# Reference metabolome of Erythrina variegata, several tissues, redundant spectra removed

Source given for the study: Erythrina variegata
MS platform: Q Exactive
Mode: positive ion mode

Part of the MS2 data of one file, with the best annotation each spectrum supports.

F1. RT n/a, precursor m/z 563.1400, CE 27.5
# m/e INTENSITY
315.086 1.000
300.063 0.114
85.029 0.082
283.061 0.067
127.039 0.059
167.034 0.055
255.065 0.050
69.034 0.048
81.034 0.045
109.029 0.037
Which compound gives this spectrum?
Assigned ions: 315.086 C17H15O6+, 85.029 C4H5O2+. Likely formula C26H26O14 ([M+H]+, ion C26H27O14+). Class: Isoflavonoids.

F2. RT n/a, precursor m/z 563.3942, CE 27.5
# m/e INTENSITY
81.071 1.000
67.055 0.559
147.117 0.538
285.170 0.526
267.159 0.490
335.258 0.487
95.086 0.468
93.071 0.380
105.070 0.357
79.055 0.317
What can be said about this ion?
Fragments: 81.071 C6H9+, 67.055 C5H7+. Composition C33H55O7+; not identified further.

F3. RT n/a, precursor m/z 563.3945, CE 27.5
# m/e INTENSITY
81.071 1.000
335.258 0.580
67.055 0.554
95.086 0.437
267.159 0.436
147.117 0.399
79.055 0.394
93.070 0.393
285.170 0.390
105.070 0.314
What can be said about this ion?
Composition C33H55O7+; not identified further.

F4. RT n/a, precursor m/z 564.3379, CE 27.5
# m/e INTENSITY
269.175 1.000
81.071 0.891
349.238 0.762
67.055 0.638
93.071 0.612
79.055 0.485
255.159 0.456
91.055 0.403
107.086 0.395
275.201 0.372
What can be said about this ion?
Likely formula C27H46O11 ([M+NH4]+, ion C27H50NO11+).

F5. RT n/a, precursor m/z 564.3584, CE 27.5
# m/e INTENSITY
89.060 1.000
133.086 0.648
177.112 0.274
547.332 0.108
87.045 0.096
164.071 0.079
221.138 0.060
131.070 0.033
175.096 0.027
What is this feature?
dodecaethylene glycol, C24H50O13, [M+NH4]+, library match (level 2). SMILES OCCOCCOCCOCCOCCOCCOCCOCCOCCOCCOCCOCCO Regioisomers cannot be ruled out by MS2.

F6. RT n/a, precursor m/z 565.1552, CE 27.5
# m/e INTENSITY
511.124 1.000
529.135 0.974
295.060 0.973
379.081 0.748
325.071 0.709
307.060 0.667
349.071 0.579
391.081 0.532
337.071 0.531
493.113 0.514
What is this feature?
Neutral formula C26H28O14 ([M+H]+); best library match Isoschaftoside, SMILES O1CC(O)C(O)C(O)C1c1c(O)c(C2OC(CO)C(O)C(O)C2O)c2oc(-c3ccc(O)cc3)cc(=O)c2c1O. The isomer Schaftoside (O=c1cc(-c2ccc(O)cc2)oc2c(C3OCC(O)C(O)C3O)c(O)c(C3OC(CO)C(O)C(O)C3O)c(O)c12) fits about as well.

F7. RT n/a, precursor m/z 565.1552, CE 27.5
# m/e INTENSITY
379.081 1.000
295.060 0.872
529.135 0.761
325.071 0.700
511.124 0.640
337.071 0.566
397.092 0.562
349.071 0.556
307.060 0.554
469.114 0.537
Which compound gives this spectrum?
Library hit: Isoschaftoside; C26H28O14; [M+H]+; O=c1cc(-c2ccc(O)cc2)oc2c(C3OC(CO)C(O)C(O)C3O)c(O)c(C3OCC(O)C(O)C3O)c(O)c12. The isomer Schaftoside (O=c1cc(-c2ccc(O)cc2)oc2c(C3OCC(O)C(O)C3O)c(O)c(C3OC(CO)C(O)C(O)C3O)c(O)c12) fits about as well. Compound class: Phenylpropanoids and polyketides / Flavonoids.

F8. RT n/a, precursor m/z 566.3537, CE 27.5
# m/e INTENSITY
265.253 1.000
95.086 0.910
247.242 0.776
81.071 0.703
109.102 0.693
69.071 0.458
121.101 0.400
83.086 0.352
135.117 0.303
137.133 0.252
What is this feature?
Assigned ions: 265.253 C18H33O+, 247.242 C18H31+, 109.102 C8H13+, 95.086 C7H11+, 81.071 C6H9+, 69.071 C5H9+. Likely formula C27H48O11 ([M+NH4]+, ion C27H52NO11+).

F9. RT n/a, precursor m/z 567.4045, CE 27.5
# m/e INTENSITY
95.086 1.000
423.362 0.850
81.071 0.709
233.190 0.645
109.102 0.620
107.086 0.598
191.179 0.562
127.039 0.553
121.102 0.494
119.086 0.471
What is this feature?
Composition C36H55O5+; not identified further. Class: Prenol lipids.

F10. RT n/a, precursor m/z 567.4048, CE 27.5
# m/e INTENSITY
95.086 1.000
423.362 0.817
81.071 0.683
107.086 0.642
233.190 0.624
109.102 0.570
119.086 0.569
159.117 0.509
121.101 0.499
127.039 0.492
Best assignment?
Peaks explained: 423.362 C30H47O+, 95.086 C7H11+, 81.071 C6H9+. Composition C36H55O5+; not identified further. Class: Prenol lipids.

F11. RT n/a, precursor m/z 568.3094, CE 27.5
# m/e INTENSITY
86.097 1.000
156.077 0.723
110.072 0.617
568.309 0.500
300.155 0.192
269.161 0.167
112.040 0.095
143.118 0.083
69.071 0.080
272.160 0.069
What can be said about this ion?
Likely formula C25H41N7O8 ([M+H]+, ion C25H42N7O8+).

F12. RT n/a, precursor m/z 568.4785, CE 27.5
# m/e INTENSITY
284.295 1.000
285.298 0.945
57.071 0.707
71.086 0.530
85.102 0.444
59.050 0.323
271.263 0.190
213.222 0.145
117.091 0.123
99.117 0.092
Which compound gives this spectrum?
Composition C30H66NO8+; not identified further. Class: Organooxygen compounds.

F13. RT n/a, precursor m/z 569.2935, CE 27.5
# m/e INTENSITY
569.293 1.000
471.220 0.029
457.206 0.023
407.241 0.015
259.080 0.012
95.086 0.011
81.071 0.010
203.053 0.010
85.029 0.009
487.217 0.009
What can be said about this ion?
Assigned ions: 471.220 C21H36NaO10+, 407.241 C21H36NaO6+, 259.080 C9H16NaO7+, 95.086 C7H11+. Likely formula C27H46O11 ([M+Na]+, ion C27H46NaO11+).

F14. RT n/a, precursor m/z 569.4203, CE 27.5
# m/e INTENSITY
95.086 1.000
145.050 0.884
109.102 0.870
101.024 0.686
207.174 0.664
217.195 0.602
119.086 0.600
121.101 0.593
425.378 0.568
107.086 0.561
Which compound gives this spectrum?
Peaks explained: 145.050 C6H9O4+, 109.102 C8H13+, 101.024 C4H5O3+, 95.086 C7H11+. Composition C36H57O5+; not identified further. Class: Prenol lipids.

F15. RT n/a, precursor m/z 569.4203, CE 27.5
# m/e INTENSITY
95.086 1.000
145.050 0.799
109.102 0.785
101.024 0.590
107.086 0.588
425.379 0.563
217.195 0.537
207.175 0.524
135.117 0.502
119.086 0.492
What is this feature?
Main product ions: 145.050 C6H9O4+, 109.102 C8H13+, 95.086 C7H11+. Composition C36H57O5+; not identified further. Class: Prenol lipids.

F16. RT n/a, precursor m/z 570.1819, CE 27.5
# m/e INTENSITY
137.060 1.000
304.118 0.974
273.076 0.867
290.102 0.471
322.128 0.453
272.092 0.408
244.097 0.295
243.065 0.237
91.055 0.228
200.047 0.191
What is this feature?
Composition C25H32NO14+; not identified further.

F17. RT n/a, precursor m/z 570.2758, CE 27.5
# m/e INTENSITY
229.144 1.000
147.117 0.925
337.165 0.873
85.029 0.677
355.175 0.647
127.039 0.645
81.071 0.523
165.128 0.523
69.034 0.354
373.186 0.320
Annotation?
Likely formula C24H40O14 ([M+NH4]+, ion C24H44NO14+).

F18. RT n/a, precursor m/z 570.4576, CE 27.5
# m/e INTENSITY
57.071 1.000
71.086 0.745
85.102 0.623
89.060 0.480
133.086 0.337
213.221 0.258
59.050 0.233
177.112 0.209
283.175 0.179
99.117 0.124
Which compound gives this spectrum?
Assigned ions: 71.086 C5H11+, 57.071 C4H9+. Likely formula C29H60O9 ([M+NH4]+, ion C29H64NO9+). Class: Organooxygen compounds.
Possible structures for C29H60O9 [M+NH4]+ (probability): CCCCCCCCCCOCC(C)OCC(C)OCC(C)OCCOCCOCCOCCOCCO (in silico): 0.21; something else: 0.79

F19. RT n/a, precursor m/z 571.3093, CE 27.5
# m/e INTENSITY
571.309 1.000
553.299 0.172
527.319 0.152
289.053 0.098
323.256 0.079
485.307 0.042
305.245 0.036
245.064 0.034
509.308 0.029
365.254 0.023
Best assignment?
Assigned ions: 553.299 C27H46NaO10+, 527.319 C26H48NaO9+, 323.256 C18H36NaO3+, 305.245 C18H34NaO2+, 289.053 C9H14NaO9+, 245.064 C8H14NaO7+. Likely formula C27H48O11 ([M+Na]+, ion C27H48NaO11+).

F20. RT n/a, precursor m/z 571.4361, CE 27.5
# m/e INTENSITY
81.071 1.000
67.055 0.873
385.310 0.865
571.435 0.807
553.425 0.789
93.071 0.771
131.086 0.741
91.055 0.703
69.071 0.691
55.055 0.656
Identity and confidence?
Composition C36H59O5+; not identified further.

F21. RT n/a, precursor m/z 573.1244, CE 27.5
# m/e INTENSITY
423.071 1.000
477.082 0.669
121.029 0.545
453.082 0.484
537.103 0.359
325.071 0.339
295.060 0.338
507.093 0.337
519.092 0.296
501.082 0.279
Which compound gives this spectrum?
Assigned ions: 477.082 C25H17O10+, 423.071 C22H15O9+. Composition C27H25O14+; not identified further.

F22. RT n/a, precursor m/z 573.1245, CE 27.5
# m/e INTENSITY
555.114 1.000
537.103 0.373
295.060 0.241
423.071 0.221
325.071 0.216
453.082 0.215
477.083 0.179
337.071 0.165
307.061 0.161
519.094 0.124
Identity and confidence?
Composition C27H25O14+; not identified further.

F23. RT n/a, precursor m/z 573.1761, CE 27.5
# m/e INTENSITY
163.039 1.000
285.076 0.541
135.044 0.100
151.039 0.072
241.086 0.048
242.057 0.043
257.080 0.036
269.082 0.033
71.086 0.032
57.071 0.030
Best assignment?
Composition C32H29O10+; not identified further.

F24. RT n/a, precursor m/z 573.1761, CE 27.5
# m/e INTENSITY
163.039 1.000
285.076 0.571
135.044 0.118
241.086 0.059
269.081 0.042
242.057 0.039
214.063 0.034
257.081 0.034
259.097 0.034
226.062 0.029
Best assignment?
Composition C32H29O10+; not identified further.

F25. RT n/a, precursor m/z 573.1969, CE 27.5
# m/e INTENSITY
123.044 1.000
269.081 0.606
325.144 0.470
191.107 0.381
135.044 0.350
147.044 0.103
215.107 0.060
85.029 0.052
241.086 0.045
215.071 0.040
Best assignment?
Likely formula C29H32O12 ([M+H]+, ion C29H33O12+). Class: Isoflavonoids.

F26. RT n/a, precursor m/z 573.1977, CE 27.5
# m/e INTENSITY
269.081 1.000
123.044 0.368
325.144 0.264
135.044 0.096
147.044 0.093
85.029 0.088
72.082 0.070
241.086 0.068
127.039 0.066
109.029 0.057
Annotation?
Likely formula C29H32O12 ([M+H]+, ion C29H33O12+).

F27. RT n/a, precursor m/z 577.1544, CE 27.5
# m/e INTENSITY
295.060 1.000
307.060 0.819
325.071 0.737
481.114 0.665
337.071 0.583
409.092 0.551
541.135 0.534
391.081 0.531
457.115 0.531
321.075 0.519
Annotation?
Level 3: related to the [M+H]+ ion of Vicenin 2, O=c1cc(-c2ccc(O)cc2)oc2c(C3OC(CO)C(O)C(O)C3O)c(O)c(C3OC(CO)C(O)C(O)C3O)c(O)c12, with -H2O (-18.0106 Da). Ion formula C27H29O14+. The link is tentative.

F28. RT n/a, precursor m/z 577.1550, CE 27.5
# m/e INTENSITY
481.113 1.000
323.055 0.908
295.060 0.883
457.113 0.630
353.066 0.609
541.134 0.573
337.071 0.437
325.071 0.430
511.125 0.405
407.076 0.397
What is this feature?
Composition C27H29O14+; not identified further.
Possible structures for C27H30O15 [M+H-H2O]+ (probability): Vicenin 2, O=c1cc(-c2ccc(O)cc2)oc2c(C3OC(CO)C(O)C(O)C3O)c(O)c(C3OC(CO)C(O)C(O)C3O)c(O)c12: 0.20; O=c1c(-c2ccc(O)cc2)coc2c(C3OC(CO)C(O)C(O)C3O)c(O)c(C3OC(CO)C(O)C(O)C3O)c(O)c12: 0.06; something else: 0.74

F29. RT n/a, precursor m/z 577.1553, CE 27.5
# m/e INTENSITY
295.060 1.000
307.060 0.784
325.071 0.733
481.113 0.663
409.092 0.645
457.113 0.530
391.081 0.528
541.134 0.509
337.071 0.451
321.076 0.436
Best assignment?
Level 3: related to the [M+H]+ ion of Vicenin 2, O=c1cc(-c2ccc(O)cc2)oc2c(C3OC(CO)C(O)C(O)C3O)c(O)c(C3OC(CO)C(O)C(O)C3O)c(O)c12, with -H2O (-18.0106 Da). That gives C27H29O14+. The formula is firmer than the structure.

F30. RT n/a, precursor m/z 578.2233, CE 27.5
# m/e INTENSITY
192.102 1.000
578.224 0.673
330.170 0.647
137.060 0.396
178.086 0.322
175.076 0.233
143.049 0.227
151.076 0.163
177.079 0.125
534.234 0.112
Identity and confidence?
Fragment formulas: 330.170 C19H24NO4+, 192.102 C11H14NO2+, 178.086 C10H12NO2+, 175.076 C11H11O2+, 143.049 C10H7O+, 137.060 C8H9O2+. Likely formula C28H35NO12 ([M+H]+, ion C28H36NO12+). Class: Isoquinolines and derivatives.

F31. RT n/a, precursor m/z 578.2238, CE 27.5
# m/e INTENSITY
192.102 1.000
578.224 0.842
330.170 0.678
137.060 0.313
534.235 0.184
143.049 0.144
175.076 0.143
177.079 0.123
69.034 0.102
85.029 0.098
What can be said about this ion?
Likely formula C28H35NO12 ([M+H]+, ion C28H36NO12+). Class: Isoquinolines and derivatives.

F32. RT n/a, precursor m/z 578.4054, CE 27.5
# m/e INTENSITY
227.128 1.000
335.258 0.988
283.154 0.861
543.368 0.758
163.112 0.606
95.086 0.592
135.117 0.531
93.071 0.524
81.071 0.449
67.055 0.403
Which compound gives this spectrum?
Likely formula C33H52O7 ([M+NH4]+, ion C33H56NO7+).

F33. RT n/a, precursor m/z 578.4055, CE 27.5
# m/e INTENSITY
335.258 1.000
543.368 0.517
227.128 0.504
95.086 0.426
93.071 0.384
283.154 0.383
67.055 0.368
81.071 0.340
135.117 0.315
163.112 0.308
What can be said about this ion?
Fragments: 543.368 C33H51O6+, 335.258 C21H35O3+, 227.128 C12H19O4+. Likely formula C33H52O7 ([M+NH4]+, ion C33H56NO7+).

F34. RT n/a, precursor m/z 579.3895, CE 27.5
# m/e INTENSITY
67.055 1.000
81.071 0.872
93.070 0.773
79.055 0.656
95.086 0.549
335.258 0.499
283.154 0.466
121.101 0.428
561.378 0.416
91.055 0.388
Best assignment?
Fragments: 93.070 C7H9+, 81.071 C6H9+, 79.055 C6H7+, 67.055 C5H7+. Composition C33H55O8+; not identified further.

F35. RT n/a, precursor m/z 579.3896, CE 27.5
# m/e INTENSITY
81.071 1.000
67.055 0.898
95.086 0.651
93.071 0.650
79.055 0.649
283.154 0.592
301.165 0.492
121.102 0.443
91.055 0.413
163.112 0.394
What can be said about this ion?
Composition C33H55O8+; not identified further.

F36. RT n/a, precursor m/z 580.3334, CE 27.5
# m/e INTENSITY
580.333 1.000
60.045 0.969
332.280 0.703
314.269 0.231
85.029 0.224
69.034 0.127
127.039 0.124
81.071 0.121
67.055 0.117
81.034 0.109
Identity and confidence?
Likely formula C27H49NO12 ([M+H]+, ion C27H50NO12+).

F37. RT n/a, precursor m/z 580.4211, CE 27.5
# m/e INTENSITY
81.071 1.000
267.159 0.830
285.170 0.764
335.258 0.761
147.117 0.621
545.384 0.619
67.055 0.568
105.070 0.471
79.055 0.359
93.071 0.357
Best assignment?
Likely formula C33H54O7 ([M+NH4]+, ion C33H58NO7+).

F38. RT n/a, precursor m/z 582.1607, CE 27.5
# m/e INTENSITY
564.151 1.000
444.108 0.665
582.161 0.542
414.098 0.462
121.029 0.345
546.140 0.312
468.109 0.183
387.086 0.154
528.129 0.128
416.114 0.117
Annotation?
Main product ions: 564.151 C29H26NO11+, 444.108 C25H18NO7+, 414.098 C24H16NO6+. Composition C29H28NO12+; not identified further.
